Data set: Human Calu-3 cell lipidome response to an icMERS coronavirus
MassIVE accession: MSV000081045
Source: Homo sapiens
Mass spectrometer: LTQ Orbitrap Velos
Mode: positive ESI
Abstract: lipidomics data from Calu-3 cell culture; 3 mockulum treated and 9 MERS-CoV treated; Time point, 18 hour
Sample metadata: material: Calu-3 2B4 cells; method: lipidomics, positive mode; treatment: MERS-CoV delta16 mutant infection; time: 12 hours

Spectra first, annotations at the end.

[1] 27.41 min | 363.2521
[149.023, 100][C8H5O3+]  [95.085, 7][C7H11+]  [109.101, 3]  [345.316, 3]  [123.117, 2]  [121.101, 2]
[2] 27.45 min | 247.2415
[247.242, 100][C18H31+ precursor]  [135.117, 16][C10H15+]  [149.133, 13][C11H17+ (loss of C7H14)]  [121.101, 10][C9H13+]  [163.148, 10][C12H19+ (loss of C6H12)]  [177.164, 6][C13H21+ (loss of C5H10)]  [191.179, 5][C14H23+ (loss of C4H8)]  [95.085, 5][C7H11+]  [107.085, 4][C8H11+]  [109.101, 4][C8H13+]  [93.070, 3][C7H9+]  [165.164, 2][C12H21+ (loss of C6H10)]  [205.195, 2][C15H25+ (loss of C3H6)]  [123.117, 2][C9H15+]  [151.148, 2][C11H19+ (loss of C7H12)]  [137.133, 2][C10H17+]  [97.101, 1][C7H13+]  [206.977, 1]  [179.180, 1][C13H23+ (loss of C5H8)]  [219.211, 1][C16H27+ (loss of C2H4)]  [124.087, 1]
[3] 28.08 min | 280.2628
[280.264, 100][C18H34NO+ precursor]  [263.237, 63][C18H31O+ (loss of NH3)]  [245.227, 39][C18H29+ (loss of H2O + NH3)]  [109.101, 7][C8H13+]  [95.085, 6][C7H11+]  [165.164, 5][C12H21+]  [149.133, 5][C11H17+]  [123.117, 5][C9H15+]  [179.179, 5][C13H23+]  [163.148, 4][C12H19+]  [128.107, 4][C7H14NO+]  [151.148, 4][C11H19+]  [135.117, 4][C10H15+]  [161.133, 4]  [114.091, 4][C6H12NO+]  [121.101, 4][C9H13+]  [142.123, 4][C8H16NO+]  [97.101, 4][C7H13+]  [137.133, 4][C10H17+]  [175.148, 4]  [184.170, 3][C11H22NO+ (loss of C7H12)]  [147.117, 3][C11H15+]

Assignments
1 (363.2521): The ion is C22H35O4+. Estimated probability 0.99.
2 (247.2415): The ion is C18H31+.
3 (280.2628): The ion is C18H34NO+. Likely class: Fatty Acyls. Estimated probability 1.00.
